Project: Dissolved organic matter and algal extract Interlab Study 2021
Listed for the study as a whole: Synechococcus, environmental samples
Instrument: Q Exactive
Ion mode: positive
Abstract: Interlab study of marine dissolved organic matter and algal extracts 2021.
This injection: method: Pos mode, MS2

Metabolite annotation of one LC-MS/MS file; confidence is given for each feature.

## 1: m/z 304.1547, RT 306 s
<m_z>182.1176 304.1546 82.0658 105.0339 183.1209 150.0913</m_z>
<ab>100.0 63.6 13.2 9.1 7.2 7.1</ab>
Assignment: C17H22NO4+; most likely C17H21NO4 as [M+H]+. No structure assigned. Likely class: Benzene and substituted derivatives. Estimated probability 0.98.
Peak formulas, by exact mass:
  82.0658 = C5H8N+
  105.0339 = C7H5O+
  150.0913 = C9H12NO+
  182.1176 = C10H16NO2+
  304.1546 = C17H22NO4+ (precursor)

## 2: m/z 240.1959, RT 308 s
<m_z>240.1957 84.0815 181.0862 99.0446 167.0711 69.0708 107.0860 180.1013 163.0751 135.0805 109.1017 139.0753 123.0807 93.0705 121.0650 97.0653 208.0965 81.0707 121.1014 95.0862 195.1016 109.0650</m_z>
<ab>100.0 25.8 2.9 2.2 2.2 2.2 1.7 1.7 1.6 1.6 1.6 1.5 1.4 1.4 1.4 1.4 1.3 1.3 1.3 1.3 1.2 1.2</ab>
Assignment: The ion is C14H26NO2+. Estimated probability 0.97.
Peak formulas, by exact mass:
  69.0708 = C5H9+
  81.0707 = C6H9+
  84.0815 = C5H10N+
  93.0705 = C7H9+
  95.0862 = C7H11+
  97.0653 = C6H9O+
  99.0446 = C5H7O2+
  107.0860 = C8H11+
  109.0650 = C7H9O+
  109.1017 = C8H13+
  121.0650 = C8H9O+
  139.0753 = C8H11O2+
  240.1957 = C14H26NO2+ (precursor)

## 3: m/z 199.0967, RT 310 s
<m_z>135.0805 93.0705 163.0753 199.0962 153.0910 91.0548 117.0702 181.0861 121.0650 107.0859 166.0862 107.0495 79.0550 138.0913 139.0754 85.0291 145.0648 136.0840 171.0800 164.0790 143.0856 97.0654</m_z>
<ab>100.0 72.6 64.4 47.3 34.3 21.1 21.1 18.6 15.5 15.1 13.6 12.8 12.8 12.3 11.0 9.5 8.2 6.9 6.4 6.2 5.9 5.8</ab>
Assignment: C10H15O4+; most likely C10H14O4 as [M+H]+. No structure assigned. Estimated probability 0.86.
Peak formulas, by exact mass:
  79.0550 = C6H7+
  85.0291 = C4H5O2+
  91.0548 = C7H7+
  93.0705 = C7H9+
  97.0654 = C6H9O+
  107.0495 = C7H7O+ (C3H8O3 lost)
  107.0859 = C8H11+ (C2H4O4 lost)
  117.0702 = C9H9+ (CH6O4 lost)
  121.0650 = C8H9O+ (C2H6O3 lost)
  135.0805 = C9H11O+ (CH2O2 + H2O lost)
  139.0754 = C8H11O2+ (C2H4O2 lost)
  145.0648 = C10H9O+ (3 H2O lost)
  153.0910 = C9H13O2+ (CH2O2 lost)
  163.0753 = C10H11O2+ (2 H2O lost)
  181.0861 = C10H13O3+ (H2O lost)
  199.0962 = C10H15O4+ (precursor)

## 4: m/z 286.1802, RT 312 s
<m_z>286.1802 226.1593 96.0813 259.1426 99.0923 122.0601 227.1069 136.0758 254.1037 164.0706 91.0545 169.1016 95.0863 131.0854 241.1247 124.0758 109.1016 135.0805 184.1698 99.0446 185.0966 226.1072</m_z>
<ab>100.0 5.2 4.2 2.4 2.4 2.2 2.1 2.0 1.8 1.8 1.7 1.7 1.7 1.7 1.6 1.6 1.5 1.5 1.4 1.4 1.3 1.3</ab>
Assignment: The ion is C18H24NO2+. Estimated probability 0.99.
Peak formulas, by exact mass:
  91.0545 = C7H7+
  95.0863 = C7H11+
  96.0813 = C6H10N+
  99.0446 = C5H7O2+
  109.1016 = C8H13+
  122.0601 = C7H8NO+
  124.0758 = C7H10NO+
  131.0854 = C10H11+
  135.0805 = C9H11O+
  136.0758 = C8H10NO+
  164.0706 = C9H10NO2+
  169.1016 = C13H13+
  185.0966 = C13H13O+
  226.1593 = C16H20N+ (C2H4O2 lost)
  227.1069 = C15H15O2+ (C3H9N lost)
  286.1802 = C18H24NO2+ (precursor)

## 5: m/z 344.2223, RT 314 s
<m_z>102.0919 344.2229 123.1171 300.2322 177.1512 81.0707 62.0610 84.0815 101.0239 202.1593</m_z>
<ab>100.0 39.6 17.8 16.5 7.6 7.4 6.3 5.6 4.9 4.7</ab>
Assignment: The ion is C21H30NO3+. Estimated probability 0.98.
Peak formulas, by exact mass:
  62.0610 = C2H8NO+
  81.0707 = C6H9+
  84.0815 = C5H10N+
  101.0239 = C4H5O3+
  102.0919 = C5H12NO+
  123.1171 = C9H15+
  202.1593 = C14H20N+
  300.2322 = C20H30NO+ (CO2 lost)
  344.2229 = C21H30NO3+ (precursor)

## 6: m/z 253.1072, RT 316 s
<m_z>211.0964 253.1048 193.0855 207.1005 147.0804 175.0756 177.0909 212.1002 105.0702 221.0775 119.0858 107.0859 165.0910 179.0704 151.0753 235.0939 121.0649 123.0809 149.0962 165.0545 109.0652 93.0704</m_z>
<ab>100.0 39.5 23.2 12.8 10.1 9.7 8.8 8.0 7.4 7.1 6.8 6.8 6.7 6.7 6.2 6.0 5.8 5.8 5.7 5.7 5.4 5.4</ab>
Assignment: The ion is C13H17O5+. Estimated probability 1.00.
Peak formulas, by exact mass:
  93.0704 = C7H9+
  105.0702 = C8H9+
  107.0859 = C8H11+
  109.0652 = C7H9O+
  119.0858 = C9H11+
  121.0649 = C8H9O+
  147.0804 = C10H11O+
  149.0962 = C10H13O+
  151.0753 = C9H11O2+
  165.0545 = C9H9O3+ (C4H8O2 lost)
  165.0910 = C10H13O2+ (C3H4O3 lost)
  175.0756 = C11H11O2+ (C2H6O3 lost)
  177.0909 = C11H13O2+ (C2H4O3 lost)
  179.0704 = C10H11O3+ (C3H6O2 lost)
  193.0855 = C11H13O3+ (C2H4O2 lost)
  211.0964 = C11H15O4+ (C2H2O lost)
  253.1048 = C13H17O5+ (precursor)

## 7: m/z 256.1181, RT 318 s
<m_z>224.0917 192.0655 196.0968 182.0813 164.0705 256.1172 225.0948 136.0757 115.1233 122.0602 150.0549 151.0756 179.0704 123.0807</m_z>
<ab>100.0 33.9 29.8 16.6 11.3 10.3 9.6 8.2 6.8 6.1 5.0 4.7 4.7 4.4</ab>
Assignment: C12H18NO5+; most likely C12H17NO5 as [M+H]+. No structure assigned. Estimated probability 0.91.
Peak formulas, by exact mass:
  122.0602 = C7H8NO+
  136.0757 = C8H10NO+
  150.0549 = C8H8NO2+
  151.0756 = C9H11O2+
  164.0705 = C9H10NO2+ (C3H8O3 lost)
  179.0704 = C10H11O3+ (C2H7NO2 lost)
  182.0813 = C9H12NO3+ (C3H6O2 lost)
  192.0655 = C10H10NO3+ (C2H8O2 lost)
  196.0968 = C10H14NO3+ (C2H4O2 lost)
  224.0917 = C11H14NO4+ (CH4O lost)
  256.1172 = C12H18NO5+ (precursor)
Structure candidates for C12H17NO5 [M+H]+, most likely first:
  COC(=O)CCC1(C)C=C(CC(=O)OC)NC1=O (0.08)
  COC(=O)C=C1CNC(=O)C1(C)CCC(=O)OC (0.06)
  COC(=O)CCC1C(=O)NC2(C)OC(=O)CC12C (0.04)
  something else (0.82)

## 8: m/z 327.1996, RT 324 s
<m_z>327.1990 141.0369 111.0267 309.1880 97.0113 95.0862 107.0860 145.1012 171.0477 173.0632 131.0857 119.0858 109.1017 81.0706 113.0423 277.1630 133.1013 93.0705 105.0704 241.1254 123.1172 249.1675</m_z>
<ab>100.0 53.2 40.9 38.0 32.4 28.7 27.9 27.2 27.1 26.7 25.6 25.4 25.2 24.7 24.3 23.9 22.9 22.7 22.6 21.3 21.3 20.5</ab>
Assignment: The ion is C18H31O3S+. Estimated probability 0.95.
Peak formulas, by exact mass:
  81.0706 = C6H9+
  93.0705 = C7H9+
  95.0862 = C7H11+
  97.0113 = C5H5S+
  105.0704 = C8H9+
  107.0860 = C8H11+
  109.1017 = C8H13+
  111.0267 = C6H7S+
  113.0423 = C6H9S+
  119.0858 = C9H11+
  123.1172 = C9H15+
  131.0857 = C10H11+
  141.0369 = C7H9OS+
  145.1012 = C11H13+
  171.0477 = C8H11O2S+
  173.0632 = C8H13O2S+
  241.1254 = C13H21O2S+ (C5H10O lost)
  249.1675 = C16H25S+ (C2H6O3 lost)
  277.1630 = C17H25OS+ (CH6O2 lost)
  327.1990 = C18H31O3S+ (precursor)

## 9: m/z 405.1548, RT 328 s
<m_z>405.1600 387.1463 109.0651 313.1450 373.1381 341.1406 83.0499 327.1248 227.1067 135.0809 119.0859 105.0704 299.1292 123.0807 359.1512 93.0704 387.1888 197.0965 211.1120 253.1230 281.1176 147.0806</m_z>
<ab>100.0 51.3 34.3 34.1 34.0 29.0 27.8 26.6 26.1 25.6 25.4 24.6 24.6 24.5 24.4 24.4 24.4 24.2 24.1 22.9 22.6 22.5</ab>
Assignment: Unassigned.

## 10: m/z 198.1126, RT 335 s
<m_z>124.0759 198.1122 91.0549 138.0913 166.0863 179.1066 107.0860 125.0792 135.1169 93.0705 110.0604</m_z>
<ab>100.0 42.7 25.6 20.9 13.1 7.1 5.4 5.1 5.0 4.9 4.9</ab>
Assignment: The ion is C10H16NO3+. Estimated probability 1.00.
Peak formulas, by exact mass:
  91.0549 = C7H7+
  93.0705 = C7H9+
  107.0860 = C8H11+ (C2H5NO3 lost)
  110.0604 = C6H8NO+ (C4H8O2 lost)
  124.0759 = C7H10NO+ (C3H6O2 lost)
  138.0913 = C8H12NO+ (C2H4O2 lost)
  166.0863 = C9H12NO2+ (CH4O lost)
  198.1122 = C10H16NO3+ (precursor)

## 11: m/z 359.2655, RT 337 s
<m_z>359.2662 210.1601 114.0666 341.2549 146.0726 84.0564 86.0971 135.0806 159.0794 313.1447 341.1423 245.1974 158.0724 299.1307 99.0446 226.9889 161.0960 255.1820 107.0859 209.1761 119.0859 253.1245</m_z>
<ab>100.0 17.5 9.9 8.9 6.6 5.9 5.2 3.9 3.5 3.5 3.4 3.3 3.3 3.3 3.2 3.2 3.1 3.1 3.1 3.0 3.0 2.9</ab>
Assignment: Ion formula probably C17H35N4O4+. Estimated probability 0.64.
Peak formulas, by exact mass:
  84.0564 = C3H6N3+
  86.0971 = C5H12N+
  99.0446 = C5H7O2+
  107.0859 = C8H11+
  114.0666 = C4H8N3O+
  119.0859 = C9H11+
  135.0806 = C9H11O+
  146.0726 = C8H8N3+
  158.0724 = C9H8N3+
  159.0794 = C9H9N3+•
  161.0960 = C11H13O+
  209.1761 = C11H21N4+
  210.1601 = C11H20N3O+
  245.1974 = C11H25N4O2+
  255.1820 = C12H23N4O2+
  341.2549 = C17H33N4O3+ (H2O lost)
  359.2662 = C17H35N4O4+ (precursor)

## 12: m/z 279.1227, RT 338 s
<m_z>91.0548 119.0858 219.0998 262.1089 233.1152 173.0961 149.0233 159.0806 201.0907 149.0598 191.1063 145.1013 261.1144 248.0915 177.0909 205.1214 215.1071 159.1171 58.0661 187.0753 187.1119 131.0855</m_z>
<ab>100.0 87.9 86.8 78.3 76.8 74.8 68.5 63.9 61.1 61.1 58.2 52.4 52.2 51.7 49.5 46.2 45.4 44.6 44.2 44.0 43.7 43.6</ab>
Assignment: C15H19O5+; most likely C15H18O5 as [M+H]+. No structure assigned. Estimated probability 0.90.
Peak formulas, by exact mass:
  91.0548 = C7H7+
  119.0858 = C9H11+
  131.0855 = C10H11+
  145.1013 = C11H13+
  149.0233 = C8H5O3+
  149.0598 = C9H9O2+
  159.0806 = C11H11O+
  159.1171 = C12H15+
  173.0961 = C12H13O+
  177.0909 = C11H13O2+
  187.0753 = C12H11O2+ (C3H8O3 lost)
  187.1119 = C13H15O+ (C2H4O4 lost)
  191.1063 = C12H15O2+ (C3H4O3 lost)
  201.0907 = C13H13O2+ (C2H6O3 lost)
  215.1071 = C14H15O2+ (CH2O2 + H2O lost)

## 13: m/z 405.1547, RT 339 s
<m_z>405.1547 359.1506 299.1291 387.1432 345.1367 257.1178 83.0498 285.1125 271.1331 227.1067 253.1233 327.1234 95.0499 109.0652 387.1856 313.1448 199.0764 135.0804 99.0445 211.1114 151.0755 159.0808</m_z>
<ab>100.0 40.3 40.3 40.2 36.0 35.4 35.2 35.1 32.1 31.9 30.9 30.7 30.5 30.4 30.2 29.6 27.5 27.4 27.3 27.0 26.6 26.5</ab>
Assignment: The ion is C21H25O8+. Estimated probability 0.99.
Peak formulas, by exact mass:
  83.0498 = C5H7O+
  95.0499 = C6H7O+
  99.0445 = C5H7O2+
  109.0652 = C7H9O+
  135.0804 = C9H11O+
  151.0755 = C9H11O2+
  159.0808 = C11H11O+
  199.0764 = C13H11O2+
  211.1114 = C15H15O+
  227.1067 = C15H15O2+
  253.1233 = C17H17O2+
  257.1178 = C16H17O3+
  271.1331 = C17H19O3+
  285.1125 = C17H17O4+
  299.1291 = C18H19O4+
  313.1448 = C19H21O4+ (C2H4O4 lost)
  327.1234 = C19H19O5+ (C2H6O3 lost)
  359.1506 = C20H23O6+ (CH2O2 lost)
  405.1547 = C21H25O8+ (precursor)

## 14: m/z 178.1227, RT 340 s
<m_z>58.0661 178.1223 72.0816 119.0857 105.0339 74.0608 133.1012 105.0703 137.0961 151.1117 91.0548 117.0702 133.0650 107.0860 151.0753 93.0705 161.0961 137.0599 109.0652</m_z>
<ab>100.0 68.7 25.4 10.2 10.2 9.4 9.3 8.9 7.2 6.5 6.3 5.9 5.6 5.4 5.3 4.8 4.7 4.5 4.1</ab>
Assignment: The ion is C11H16NO+. Estimated probability 0.90.
Peak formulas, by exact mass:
  58.0661 = C3H8N+
  72.0816 = C4H10N+
  74.0608 = C3H8NO+
  91.0548 = C7H7+ (C4H9NO lost)
  93.0705 = C7H9+ (C4H7NO lost)
  105.0339 = C7H5O+ (C4H11N lost)
  105.0703 = C8H9+ (C3H7NO lost)
  107.0860 = C8H11+ (C3H5NO lost)
  109.0652 = C7H9O+ (C4H7N lost)
  117.0702 = C9H9+ (C2H7NO lost)
  119.0857 = C9H11+ (C2H5NO lost)
  133.0650 = C9H9O+ (C2H7N lost)
  137.0961 = C9H13O+ (C2H3N lost)
  151.1117 = C10H15O+ (HCN lost)
  161.0961 = C11H13O+ (NH3 lost)
  178.1223 = C11H16NO+ (precursor)

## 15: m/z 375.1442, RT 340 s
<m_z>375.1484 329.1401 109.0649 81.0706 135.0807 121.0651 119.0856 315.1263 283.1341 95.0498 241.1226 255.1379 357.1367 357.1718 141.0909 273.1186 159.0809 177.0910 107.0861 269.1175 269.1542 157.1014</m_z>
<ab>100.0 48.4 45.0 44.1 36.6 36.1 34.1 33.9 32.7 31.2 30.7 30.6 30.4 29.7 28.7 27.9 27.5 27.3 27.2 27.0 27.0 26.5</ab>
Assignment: The ion is C20H23O7+. Estimated probability 1.00.
Peak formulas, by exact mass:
  81.0706 = C6H9+
  95.0498 = C6H7O+
  107.0861 = C8H11+
  109.0649 = C7H9O+
  119.0856 = C9H11+
  121.0651 = C8H9O+
  135.0807 = C9H11O+
  141.0909 = C8H13O2+
  157.1014 = C12H13+
  159.0809 = C11H11O+
  177.0910 = C11H13O2+
  241.1226 = C16H17O2+
  255.1379 = C17H19O2+
  269.1175 = C17H17O3+
  269.1542 = C18H21O2+
  283.1341 = C18H19O3+ (C2H4O4 lost)
  329.1401 = C19H21O5+ (CH2O2 lost)
  375.1484 = C20H23O7+ (precursor)

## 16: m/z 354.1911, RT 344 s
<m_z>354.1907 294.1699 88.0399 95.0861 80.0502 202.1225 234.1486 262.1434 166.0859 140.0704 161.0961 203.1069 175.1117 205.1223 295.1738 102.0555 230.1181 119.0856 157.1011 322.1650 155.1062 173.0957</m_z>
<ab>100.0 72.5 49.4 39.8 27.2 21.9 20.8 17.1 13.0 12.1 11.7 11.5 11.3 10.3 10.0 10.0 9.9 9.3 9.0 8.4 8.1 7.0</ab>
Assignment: C18H28NO6+; most likely C18H27NO6 as [M+H]+. No structure assigned. Estimated probability 0.97.
Peak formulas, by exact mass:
  80.0502 = C5H6N+
  88.0399 = C3H6NO2+
  95.0861 = C7H11+
  102.0555 = C4H8NO2+
  119.0856 = C9H11+
  140.0704 = C7H10NO2+
  155.1062 = C9H15O2+
  157.1011 = C12H13+
  161.0961 = C11H13O+
  166.0859 = C9H12NO2+
  173.0957 = C12H13O+
  175.1117 = C12H15O+
  202.1225 = C13H16NO+
  203.1069 = C13H15O2+
  205.1223 = C13H17O2+
  234.1486 = C14H20NO2+
  294.1699 = C16H24NO4+ (C2H4O2 lost)
  322.1650 = C17H24NO5+ (CH4O lost)
  354.1907 = C18H28NO6+ (precursor)
Structure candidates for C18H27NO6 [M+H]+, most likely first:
  COC(=O)CC1C(C(C)=CC=CC(C)C(=O)OC)CNC1C(=O)OC (in silico) (0.14)
  something else (0.86)

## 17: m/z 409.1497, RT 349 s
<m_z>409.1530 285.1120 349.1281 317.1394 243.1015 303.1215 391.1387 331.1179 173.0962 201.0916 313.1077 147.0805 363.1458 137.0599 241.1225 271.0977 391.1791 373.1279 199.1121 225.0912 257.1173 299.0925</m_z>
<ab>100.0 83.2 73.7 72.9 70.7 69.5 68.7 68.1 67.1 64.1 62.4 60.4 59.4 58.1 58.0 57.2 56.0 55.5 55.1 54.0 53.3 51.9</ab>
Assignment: C20H25O9+; most likely C20H24O9 as [M+H]+. No structure assigned. Estimated probability 0.97.
Peak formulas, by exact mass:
  137.0599 = C8H9O2+
  147.0805 = C10H11O+
  173.0962 = C12H13O+
  199.1121 = C14H15O+
  201.0916 = C13H13O2+
  225.0912 = C15H13O2+
  241.1225 = C16H17O2+
  243.1015 = C15H15O3+
  257.1173 = C16H17O3+
  271.0977 = C16H15O4+
  285.1120 = C17H17O4+
  299.0925 = C17H15O5+
  313.1077 = C18H17O5+ (C2H8O4 lost)
  317.1394 = C18H21O5+ (C2H4O4 lost)
  331.1179 = C18H19O6+ (C2H6O3 lost)
  349.1281 = C18H21O7+ (C2H4O2 lost)
  363.1458 = C19H23O7+ (CH2O2 lost)
  391.1387 = C20H23O8+ (H2O lost)
  409.1530 = C20H25O9+ (precursor)

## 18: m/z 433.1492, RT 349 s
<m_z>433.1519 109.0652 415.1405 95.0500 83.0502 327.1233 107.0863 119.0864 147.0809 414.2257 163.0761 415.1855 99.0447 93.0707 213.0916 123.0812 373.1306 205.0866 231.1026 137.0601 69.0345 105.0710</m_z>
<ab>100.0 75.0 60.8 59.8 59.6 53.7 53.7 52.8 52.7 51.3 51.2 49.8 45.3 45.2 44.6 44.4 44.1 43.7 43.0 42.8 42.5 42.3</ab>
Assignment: The ion is C22H25O9+. Estimated probability 0.99.
Peak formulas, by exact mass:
  69.0345 = C4H5O+
  83.0502 = C5H7O+
  93.0707 = C7H9+
  95.0500 = C6H7O+
  99.0447 = C5H7O2+
  105.0710 = C8H9+
  107.0863 = C8H11+
  109.0652 = C7H9O+
  119.0864 = C9H11+
  137.0601 = C8H9O2+
  147.0809 = C10H11O+
  163.0761 = C10H11O2+
  205.0866 = C12H13O3+
  213.0916 = C14H13O2+
  231.1026 = C14H15O3+
  327.1233 = C19H19O5+
  373.1306 = C20H21O7+ (C2H4O2 lost)
  415.1405 = C22H23O8+ (H2O lost)
  433.1519 = C22H25O9+ (precursor)

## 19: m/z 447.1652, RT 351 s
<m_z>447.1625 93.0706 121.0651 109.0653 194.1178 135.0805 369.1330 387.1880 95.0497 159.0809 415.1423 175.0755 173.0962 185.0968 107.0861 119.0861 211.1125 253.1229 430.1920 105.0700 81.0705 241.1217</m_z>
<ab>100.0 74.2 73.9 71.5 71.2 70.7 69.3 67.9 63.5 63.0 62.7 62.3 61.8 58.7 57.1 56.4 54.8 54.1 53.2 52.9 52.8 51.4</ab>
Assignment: C23H27O9+; most likely C23H26O9 as [M+H]+. No structure assigned. Estimated probability 0.81.
Peak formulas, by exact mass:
  81.0705 = C6H9+
  93.0706 = C7H9+
  95.0497 = C6H7O+
  105.0700 = C8H9+
  107.0861 = C8H11+
  109.0653 = C7H9O+
  119.0861 = C9H11+
  121.0651 = C8H9O+
  135.0805 = C9H11O+
  159.0809 = C11H11O+
  173.0962 = C12H13O+
  175.0755 = C11H11O2+
  185.0968 = C13H13O+
  211.1125 = C15H15O+
  253.1229 = C17H17O2+
  369.1330 = C21H21O6+ (C2H6O3 lost)
  447.1625 = C23H27O9+ (precursor)

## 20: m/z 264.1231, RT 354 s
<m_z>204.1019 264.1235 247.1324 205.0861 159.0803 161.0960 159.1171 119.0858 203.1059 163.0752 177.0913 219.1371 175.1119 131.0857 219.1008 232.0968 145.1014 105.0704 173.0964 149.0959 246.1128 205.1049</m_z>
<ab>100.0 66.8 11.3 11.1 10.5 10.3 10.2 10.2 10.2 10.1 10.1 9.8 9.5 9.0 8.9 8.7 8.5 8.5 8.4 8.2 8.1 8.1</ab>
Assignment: The ion is C14H18NO4+. Estimated probability 1.00.
Peak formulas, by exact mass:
  105.0704 = C8H9+
  119.0858 = C9H11+
  131.0857 = C10H11+
  145.1014 = C11H13+
  149.0959 = C10H13O+
  159.0803 = C11H11O+
  159.1171 = C12H15+
  161.0960 = C11H13O+
  163.0752 = C10H11O2+
  173.0964 = C12H13O+ (C2H5NO3 lost)
  175.1119 = C12H15O+ (C2H3NO3 lost)
  177.0913 = C11H13O2+ (C3H5NO2 lost)
  204.1019 = C12H14NO2+ (C2H4O2 lost)
  205.0861 = C12H13O3+ (C2H5NO lost)
  232.0968 = C13H14NO3+ (CH4O lost)
  246.1128 = C14H16NO3+ (H2O lost)
  264.1235 = C14H18NO4+ (precursor)

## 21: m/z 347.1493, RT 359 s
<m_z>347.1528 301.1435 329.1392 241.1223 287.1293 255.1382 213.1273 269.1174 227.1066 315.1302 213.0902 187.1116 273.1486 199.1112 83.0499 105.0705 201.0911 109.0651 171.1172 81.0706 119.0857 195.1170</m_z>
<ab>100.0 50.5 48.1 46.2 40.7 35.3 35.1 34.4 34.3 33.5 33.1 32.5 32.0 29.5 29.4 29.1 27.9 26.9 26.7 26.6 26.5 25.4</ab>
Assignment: Not annotated.

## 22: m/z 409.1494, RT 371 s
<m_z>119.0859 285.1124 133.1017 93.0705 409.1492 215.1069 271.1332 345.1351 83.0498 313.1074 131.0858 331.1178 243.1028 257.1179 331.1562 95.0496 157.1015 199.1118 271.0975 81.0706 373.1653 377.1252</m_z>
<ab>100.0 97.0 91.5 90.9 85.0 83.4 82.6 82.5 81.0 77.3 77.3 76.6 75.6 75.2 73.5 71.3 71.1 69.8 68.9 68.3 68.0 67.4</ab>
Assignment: C20H25O9+; most likely C20H24O9 as [M+H]+. No structure assigned. Estimated probability 0.99.
Peak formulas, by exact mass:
  81.0706 = C6H9+
  83.0498 = C5H7O+
  93.0705 = C7H9+
  95.0496 = C6H7O+
  119.0859 = C9H11+
  131.0858 = C10H11+
  157.1015 = C12H13+
  199.1118 = C14H15O+
  215.1069 = C14H15O2+
  243.1028 = C15H15O3+
  257.1179 = C16H17O3+
  271.0975 = C16H15O4+
  271.1332 = C17H19O3+
  285.1124 = C17H17O4+
  313.1074 = C18H17O5+ (C2H8O4 lost)
  331.1178 = C18H19O6+ (C2H6O3 lost)
  331.1562 = C19H23O5+ (CH2O4 lost)
  345.1351 = C19H21O6+ (CH2O2 + H2O lost)
  377.1252 = C19H21O8+ (CH4O lost)
  409.1492 = C20H25O9+ (precursor)

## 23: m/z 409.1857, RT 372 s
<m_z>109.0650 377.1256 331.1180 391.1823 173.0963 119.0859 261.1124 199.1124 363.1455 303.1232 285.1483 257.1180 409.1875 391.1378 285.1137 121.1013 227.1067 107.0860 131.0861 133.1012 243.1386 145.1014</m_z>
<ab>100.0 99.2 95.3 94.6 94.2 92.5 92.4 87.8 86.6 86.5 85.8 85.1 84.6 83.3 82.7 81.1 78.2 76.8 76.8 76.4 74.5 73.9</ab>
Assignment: C21H29O8+; most likely C21H28O8 as [M+H]+. No structure assigned. Estimated probability 0.98.
Peak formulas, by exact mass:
  107.0860 = C8H11+
  109.0650 = C7H9O+
  119.0859 = C9H11+
  131.0861 = C10H11+
  145.1014 = C11H13+
  173.0963 = C12H13O+
  199.1124 = C14H15O+
  227.1067 = C15H15O2+
  243.1386 = C16H19O2+
  257.1180 = C16H17O3+
  261.1124 = C15H17O4+
  285.1483 = C18H21O3+
  303.1232 = C17H19O5+
  331.1180 = C18H19O6+ (C3H10O2 lost)
  363.1455 = C19H23O7+ (C2H6O lost)
  409.1875 = C21H29O8+ (precursor)

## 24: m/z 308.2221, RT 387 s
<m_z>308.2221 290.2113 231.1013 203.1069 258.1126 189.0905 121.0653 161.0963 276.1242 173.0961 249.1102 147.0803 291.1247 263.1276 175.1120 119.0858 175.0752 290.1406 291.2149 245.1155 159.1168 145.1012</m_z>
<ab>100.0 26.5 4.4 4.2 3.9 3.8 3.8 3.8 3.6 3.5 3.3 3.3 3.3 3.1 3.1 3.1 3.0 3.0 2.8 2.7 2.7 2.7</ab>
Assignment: The ion is C18H30NO3+. Estimated probability 0.98.
Peak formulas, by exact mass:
  119.0858 = C9H11+
  121.0653 = C8H9O+
  145.1012 = C11H13+
  147.0803 = C10H11O+
  159.1168 = C12H15+
  161.0963 = C11H13O+
  175.1120 = C12H15O+
  290.2113 = C18H28NO2+ (H2O lost)
  308.2221 = C18H30NO3+ (precursor)
Structure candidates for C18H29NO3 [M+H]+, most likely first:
  CC12CCC(O)CC1=CC(O)C1C2NCC2(C)C(O)CCC12 (0.06)
  CC12CCC(O)C=C1CC(O)C1C2NCC2(C)C(O)CCC12 (0.05)
  something else (0.89)

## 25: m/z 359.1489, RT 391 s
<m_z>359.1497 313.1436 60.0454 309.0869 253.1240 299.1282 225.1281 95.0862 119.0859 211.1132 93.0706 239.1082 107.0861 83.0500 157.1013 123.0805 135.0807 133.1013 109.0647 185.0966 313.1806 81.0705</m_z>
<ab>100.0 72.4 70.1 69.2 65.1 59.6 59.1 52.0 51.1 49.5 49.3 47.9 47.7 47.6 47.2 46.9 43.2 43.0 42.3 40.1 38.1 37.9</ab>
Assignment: The ion is C20H23O6+. Estimated probability 1.00.
Peak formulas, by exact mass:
  81.0705 = C6H9+
  83.0500 = C5H7O+
  93.0706 = C7H9+
  95.0862 = C7H11+
  107.0861 = C8H11+
  109.0647 = C7H9O+
  119.0859 = C9H11+
  135.0807 = C9H11O+
  157.1013 = C12H13+
  185.0966 = C13H13O+
  211.1132 = C15H15O+
  225.1281 = C16H17O+
  239.1082 = C16H15O2+
  253.1240 = C17H17O2+
  299.1282 = C18H19O4+ (C2H4O2 lost)
  313.1436 = C19H21O4+ (CH2O2 lost)
  359.1497 = C20H23O6+ (precursor)
